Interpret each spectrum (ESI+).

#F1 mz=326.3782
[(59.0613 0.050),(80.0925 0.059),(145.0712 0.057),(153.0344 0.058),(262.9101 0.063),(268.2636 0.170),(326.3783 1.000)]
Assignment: No annotation. Eluted at 6.3 min. Collision energy 30.

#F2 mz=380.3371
[(57.0708 0.369) (C4H9+),(71.0863 0.220) (C5H11+),(85.1019 0.191) (C6H13+),(89.0604 1.000),(92.0765 0.235),(110.0561 0.152),(112.0954 0.165),(133.0858 0.417),(279.8802 0.190),(320.1761 0.166)]
Assignment: [M+NH4]+ of C20H42O5: 3,6,9,12-Tetraoxatetracosan-1-ol, CCCCCCCCCCCCOCCOCCOCCOCCO, or an isomer much like it. Likely class: Organooxygen compounds. Eluted at 6.3 min. Collision energy 30.
Structure candidates for C20H42O5 [M+NH4]+, most likely first: 3,6,9,12-Tetraoxatetracosan-1-ol, CCCCCCCCCCCCOCCOCCOCCOCCO (0.38); 2-[2-[2-[2-(5-methylundecoxy)ethoxy]ethoxy]ethoxy]ethanol, CCCCCCC(C)CCCCOCCOCCOCCOCCO (0.05); something else (0.57)

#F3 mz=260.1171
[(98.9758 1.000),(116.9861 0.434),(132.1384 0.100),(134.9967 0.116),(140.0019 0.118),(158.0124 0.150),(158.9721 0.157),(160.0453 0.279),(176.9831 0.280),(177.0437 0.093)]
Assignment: No annotation. Eluted at 5.7 min. Collision energy 30.

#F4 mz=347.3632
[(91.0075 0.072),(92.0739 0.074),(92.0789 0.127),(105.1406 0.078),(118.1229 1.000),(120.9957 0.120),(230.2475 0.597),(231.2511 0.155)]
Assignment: Not annotated. Eluted at 6.1 min. Collision energy 30.

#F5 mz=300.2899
[(56.0503 0.095) (C3H6N+),(69.0705 0.088) (C5H9+),(81.0708 0.088) (C6H9+),(95.0862 0.102) (C7H11+),(136.9403 0.111),(240.2325 0.328) (C15H30NO+ (loss of C3H8O)),(252.2685 0.182) (C17H34N+ (loss of CH4O2)),(264.2686 0.148) (C18H34N+ (loss of 2 H2O)),(282.2790 1.000) (C18H36NO+ (loss of H2O)),(283.2827 0.262)]
Assignment: Ion C18H38NO2+, likely [M+H]+ of C18H37NO2; structure open. Eluted at 6.4 min. Collision energy 30.

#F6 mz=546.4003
[(57.0708 0.158) (C4H9+),(59.0612 0.157),(71.0864 0.405) (C5H11+),(85.1019 0.247) (C6H13+),(89.0603 1.000),(121.0651 0.324) (C8H9O+),(133.0860 0.661),(165.0914 0.212) (C10H13O2+),(247.2063 0.241) (C17H27O+),(291.2308 0.219)]
Assignment: Ion C29H56NO8+, likely [M+NH4]+ of C29H52O8; structure open. Eluted at 5.5 min. Collision energy 30.
Structure candidates for C29H52O8 [M+NH4]+, most likely first: CCCCCCCCCc1ccc(OCCOCCOCCOCCOCCOCCOCCO)cc1 (0.49); CCCCCCC(C)(C)c1ccc(OCCOCCOCCOCCOCCOCCOCCO)cc1 (0.06); CCC(C)CCC(CC)c1ccc(OCCOCCOCCOCCOCCOCCOCCO)cc1 (0.05); CC(C)CCCCCCc1ccc(OCCOCCOCCOCCOCCOCCOCCO)cc1 (0.03); something else (0.37)

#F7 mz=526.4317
[(89.0604 1.000),(92.0752 0.068),(92.0798 0.060),(133.0860 0.700),(134.0894 0.058),(170.1751 0.060),(177.1122 0.147),(327.2016 0.135) (C14H31O8+),(495.3831 0.055),(497.8477 0.054)]
Assignment: Ion C27H60NO8+, likely [M+NH4]+ of C27H56O8; structure open. Likely class: Organooxygen compounds. Eluted at 6.2 min. Collision energy 30.
Structure candidates for C27H56O8 [M+NH4]+, most likely first: CCCCCCCCCCCCCOCCOCCOCCOCCOCCOCCOCCO (0.19); CCCCCCCCCCCC(C)OCCOCCOCCOCCOCCOCCOCCO (in silico) (0.10); something else (0.71)

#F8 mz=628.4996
[(57.0707 0.108) (C4H9+),(59.0612 0.075),(71.0864 0.138) (C5H11+),(85.1021 0.088) (C6H13+),(89.0603 1.000) (C4H9O2+),(92.0765 0.114),(133.0863 0.479) (C6H13O3+),(177.1121 0.091) (C8H17O4+),(550.7474 0.079),(552.7933 0.085)]
Assignment: Ion C32H70NO10+, likely [M+NH4]+ of C32H66O10; structure open. Eluted at 6.7 min. Collision energy 30.
Structure candidates for C32H66O10 [M+NH4]+, most likely first: CCCCCCCCCCCCCCOCCOCCOCCOCCOCCOCCOCCOCCOCCO (0.50); something else (0.50)

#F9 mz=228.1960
[(57.0708 0.037),(58.0661 1.000) (C3H8N+),(62.0609 0.187) (C2H8NO+),(69.0708 0.040) (C5H9+),(71.0865 0.052) (C5H11+),(95.0862 0.075) (C7H11+),(102.1283 0.045) (C6H16N+),(119.0191 0.083),(142.0350 0.063),(212.2371 0.111)]
Assignment: Ion formula C13H26NO2+; adduct and structure open. Eluted at 5.1 min. Collision energy 30.

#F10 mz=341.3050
[(57.0708 0.599) (C4H9+),(59.0612 0.336),(71.0861 0.541) (C5H11+),(83.0864 0.293) (C6H11+),(85.1017 0.414) (C6H13+),(88.1205 0.266),(92.0764 0.429),(95.0859 0.557) (C7H11+),(183.0183 0.275),(341.3047 1.000) (precursor)]
Assignment: Ion formula C21H41O3+; adduct and structure open. Possibly formed in the source. Eluted at 6.0 min. Collision energy 30.

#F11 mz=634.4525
[(57.0708 0.116) (C4H9+),(71.0862 0.304) (C5H11+),(85.1019 0.175) (C6H13+),(87.0448 0.181) (C4H7O2+),(89.0604 1.000) (C4H9O2+),(121.0652 0.152) (C8H9O+),(133.0860 0.535) (C6H13O3+),(165.0912 0.148) (C10H13O2+),(247.2059 0.233) (C17H27O+),(291.2321 0.208) (C19H31O2+)]
Assignment: C33H60O10, [M+NH4]+: Nonoxynol-9 or an isomer (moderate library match). CCCCCCCCCc1ccc(OCCOCCOCCOCCOCCOCCOCCOCCOCCO)cc1. Eluted at 5.4 min. Collision energy 30.

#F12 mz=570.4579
[(59.0613 0.090),(89.0603 1.000) (C4H9O2+),(90.0637 0.060),(92.0756 0.080),(104.1074 0.060),(111.9022 0.065),(133.0862 0.490) (C6H13O3+),(162.1225 0.059),(175.1541 0.056),(177.1120 0.152) (C8H17O4+)]
Assignment: Ion C29H64NO9+, likely [M+NH4]+ of C29H60O9; structure open. Eluted at 6.3 min. Collision energy 30.
Structure candidates for C29H60O9 [M+NH4]+, most likely first: CCCCCCCCCCCC(C)OCCOCCOCCOCCOCCOCCOCCOCCO (0.26); CCCCCCCCCCCCCOCCOCCOCCOCCOCCOCCOCCOCCO (0.14); CCCCCCCCCCC(CC)OCCOCCOCCOCCOCCOCCOCCOCCO (in silico) (0.04); CCCCCCC(CCCCCC)OCCOCCOCCOCCOCCOCCOCCOCCO (in silico) (0.03); something else (0.53)

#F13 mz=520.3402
[(86.0971 0.120) (C5H12N+),(92.0747 0.050),(92.0796 0.053),(104.1074 0.757) (C5H14NO+),(125.0001 0.053) (C2H6O4P+),(184.0733 1.000) (C5H15NO4P+),(185.0765 0.074),(306.7773 0.048),(502.3307 0.055) (C26H49NO6P+ (loss of H2O)),(503.3310 0.056)]
Assignment: [M+H]+ of LPC 18:2, C26H50NO7P (rule-based lipid annotation). Eluted at 5.7 min. Collision energy 30.

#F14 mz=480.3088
[(59.0613 0.469),(62.0609 0.137) (C2H8NO+),(86.0971 0.121) (C5H12N+),(89.0603 1.000) (C4H9O2+),(104.1074 0.293) (C5H14NO+),(133.0861 0.760) (C6H13O3+),(177.1118 0.214),(283.1743 0.229),(339.2896 0.659) (C21H39O3+),(340.2925 0.147)]
Assignment: Ion formula C23H47NO7P+; adduct and structure open. Eluted at 6.5 min. Collision energy 30.

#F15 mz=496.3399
[(60.0817 0.047) (C3H10N+),(86.0971 0.135) (C5H12N+),(104.1074 0.807) (C5H14NO+),(105.1107 0.055),(124.9999 0.043) (C2H6O4P+),(184.0733 1.000) (C5H15NO4P+),(185.0769 0.054),(478.3298 0.046) (C24H49NO6P+ (loss of H2O)),(496.3396 0.084) (precursor)]
Assignment: LPC 16:0, C24H50NO7P, [M+H]+; lysophosphatidylcholine by its class-specific fragments. Eluted at 6.1 min. Collision energy 30.

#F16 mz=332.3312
[(58.0661 0.141) (C3H8N+),(91.0548 0.449) (C7H7+),(92.0582 0.035),(230.2482 0.020),(240.2685 0.302) (C16H34N+ (loss of C7H8)),(241.2719 0.055),(332.3311 1.000) (precursor)]
Assignment: [M]+ of C23H42N: Benzyl-dimethyl-tetradecylammonium, CCCCCCCCCCCCCC[N+](C)(C)Cc1ccccc1, or an isomer much like it. Likely class: Benzene and substituted derivatives. Eluted at 5.9 min. Collision energy 30.
Structure candidates for C23H42N [M]+, most likely first: Benzyl-dimethyl-tetradecylammonium, CCCCCCCCCCCCCC[N+](C)(C)Cc1ccccc1 (0.97); something else (0.03)

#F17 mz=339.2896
[(57.0706 0.414) (C4H9+),(59.0612 0.525),(63.9986 0.259),(67.0549 0.314) (C5H7+),(69.0710 0.559) (C5H9+),(83.0862 0.685) (C6H11+),(95.0860 0.667) (C7H11+),(97.1015 0.656) (C7H13+),(109.1017 0.410) (C8H13+),(339.2892 1.000) (precursor)]
Assignment: Ion formula C21H39O3+; adduct and structure open. Possibly formed in the source. Eluted at 5.3 min. Collision energy 30.

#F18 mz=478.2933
[(55.9473 0.185),(62.0609 0.310) (C2H8NO+),(89.0609 0.250) (C4H9O2+),(93.9035 0.232),(136.9405 0.452),(337.2734 1.000)]
Assignment: Lipid: LPE 18:2 (C23H44NO7P, [M+H]+). Eluted at 5.8 min. Collision energy 30.

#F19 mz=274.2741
[(76.0247 0.220),(125.9551 0.212),(132.1384 0.264) (C7H18NO+),(146.1544 0.443) (C8H20NO+),(254.2482 0.235),(274.2737 1.000) (precursor)]
Assignment: Ion formula C16H36NO2+; adduct and structure open. Eluted at 6.2 min. Collision energy 30.

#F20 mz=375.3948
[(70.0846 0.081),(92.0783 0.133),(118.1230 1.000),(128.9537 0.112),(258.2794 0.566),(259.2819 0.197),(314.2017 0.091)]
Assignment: Unassigned. Eluted at 6.9 min. Collision energy 30.

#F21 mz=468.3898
[(59.0613 0.193),(89.0604 1.000),(104.1078 0.074),(133.0860 0.511),(134.0886 0.103),(177.1121 0.143),(205.0988 0.077),(283.1754 0.175) (C12H27O7+),(433.1318 0.098),(436.1649 0.098)]
Assignment: Ion C24H54NO7+, likely [M+NH4]+ of C24H50O7; structure open. Likely class: Organooxygen compounds. Eluted at 6.0 min. Collision energy 30.
Structure candidates for C24H50O7 [M+NH4]+, most likely first: Hexaethylene glycol monododecyl ether, CCCCCCCCCCCCOCCOCCOCCOCCOCCOCCO (0.18); CCCCCCCCCCC(C)OCCOCCOCCOCCOCCOCCO (in silico) (0.05); CC(C)CC(C)CC(CC(C)C)OCCOCCOCCOCCOCCOCCO (0.04); something else (0.73)

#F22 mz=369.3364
[(57.0708 0.472) (C4H9+),(69.0709 0.177) (C5H9+),(71.0863 0.542) (C5H11+),(81.0705 0.363) (C6H9+),(85.1018 0.367) (C6H13+),(95.0859 0.269) (C7H11+),(97.1019 0.203) (C7H13+),(123.1173 0.190) (C9H15+),(129.0544 0.256) (C6H9O3+),(369.3365 1.000) (precursor)]
Assignment: Ion formula C23H45O3+; adduct and structure open. Eluted at 6.1 min. Collision energy 30.

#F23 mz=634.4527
[(71.0863 0.196) (C5H11+ (piece *CCCCC)),(85.1017 0.240) (C6H13+ (piece *CCCCCC)),(89.0603 1.000) (C4H9O2+ (piece *CCOCCO)),(92.0753 0.271),(121.0650 0.223) (C8H9O+),(133.0860 0.502) (C6H13O3+ (piece *CCOCCOCCO)),(175.1568 0.198),(184.0740 0.249) (C9H12O4+•),(226.9840 0.213),(453.3406 0.210)]
Assignment: Best structure, with high confidence: Nonoxynol-9, CCCCCCCCCc1ccc(OCCOCCOCCOCCOCCOCCOCCOCCOCCO)cc1 (C33H60O10, [M+NH4]+). Eluted at 6.3 min. Collision energy 30.
Structure candidates for C33H60O10 [M+NH4]+, most likely first: Nonoxynol-9, CCCCCCCCCc1ccc(OCCOCCOCCOCCOCCOCCOCCOCCOCCO)cc1 (0.91); something else (0.09)

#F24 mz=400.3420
[(59.0612 0.056),(60.0816 0.123) (C3H10N+),(71.0862 0.033),(85.0290 1.000) (C4H5O2+),(86.0324 0.062),(341.2701 0.064) (C20H37O4+ (loss of C3H9N)),(400.3418 0.321) (precursor)]
Assignment: Ion formula C23H46NO4+; adduct and structure open. Likely class: Fatty Acyls. Eluted at 5.8 min. Collision energy 30.

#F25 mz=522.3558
[(60.0817 0.039),(86.0971 0.146) (C5H12N+),(104.1074 0.793) (C5H14NO+),(105.1109 0.033),(124.9999 0.031),(184.0734 1.000) (C5H15NO4P+),(185.0772 0.048),(504.3453 0.033),(522.3542 0.080) (precursor)]
Assignment: [M+H]+ of LPC 18:1, C26H52NO7P (rule-based lipid annotation). Eluted at 6.4 min. Collision energy 30.

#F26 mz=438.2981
[(84.0814 0.066) (C5H10N+),(89.0605 0.064),(155.0106 0.095) (C3H8O5P+),(266.2841 1.000) (C18H36N+),(267.2881 0.200),(284.2948 0.391) (C18H38NO+),(285.2981 0.093),(364.2611 0.050) (C18H39NO4P+ (loss of C3H6O2)),(420.2875 0.155),(438.2979 0.100) (precursor)]
Assignment: C21H44NO6P, [M+H]+: LPE O-16:1 or an isomer (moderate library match). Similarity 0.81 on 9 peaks. Eluted at 6.7 min. Collision energy 30.

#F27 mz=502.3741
[(59.0613 0.593),(71.0863 0.506) (C5H11+),(87.0446 0.271) (C4H7O2+),(89.0603 1.000),(121.0651 0.357) (C8H9O+),(133.0862 0.419),(192.1818 0.278),(229.2588 0.247),(430.9692 0.269),(499.7768 0.273)]
Assignment: Ion C27H52NO7+, likely [M+NH4]+ of C27H48O7; structure open. Eluted at 6.2 min. Collision energy 30.
Structure candidates for C27H48O7 [M+NH4]+, most likely first: CCCCCCCCCc1ccc(OCCOCCOCCOCCOCCOCCO)cc1 (0.50); CCCCCCC(C)(C)c1ccc(OCCOCCOCCOCCOCCOCCO)cc1 (0.07); something else (0.43)

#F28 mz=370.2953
[(57.0707 0.631) (C4H9+),(71.0863 0.571) (C5H11+),(89.0605 0.421),(101.0602 0.429) (C5H9O2+),(102.1282 0.507),(121.0648 0.461) (C8H9O+),(129.0549 1.000) (C6H9O3+),(165.0904 0.380),(227.1273 0.459),(368.4254 1.000)]
Assignment: Ion formula C21H40NO4+; adduct and structure open. Eluted at 6.0 min. Collision energy 30.

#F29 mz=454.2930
[(59.0614 0.819),(62.0609 0.190) (C2H8NO+),(155.0116 0.127) (C3H8O5P+),(264.9966 0.103),(282.2817 0.143),(283.2756 0.104),(309.7969 0.103),(313.2734 1.000),(314.2770 0.241),(356.0530 0.115)]
Assignment: Level 3: LPE 16:0 | C21H44NO7P | [M+H]+. Eluted at 6.3 min. Collision energy 30.

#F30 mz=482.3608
[(60.0817 0.038) (C3H10N+),(86.0971 0.103) (C5H12N+),(89.0604 0.055),(104.1075 1.000) (C5H14NO+),(105.1107 0.058),(125.0001 0.064) (C2H6O4P+),(133.0862 0.035),(184.0734 0.159) (C5H15NO4P+),(482.3606 0.095) (precursor)]
Assignment: LPC O-16:0, C24H52NO6P, [M+H]+ (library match). Eluted at 6.6 min. Collision energy 30.

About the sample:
Sample origin: Homo sapiens
Mass spectrometer: Thermo Q Exactive Orbitrap
Genotype: IFITM3 overexpression
Material: cultured cells
Strain: THP1
This injection: group: THP1 Oe-IFITM3; chromatography: Reversed phase; ACQUITY UPLC HSS T3 (150 x 2.1mm,1.8um)
Study: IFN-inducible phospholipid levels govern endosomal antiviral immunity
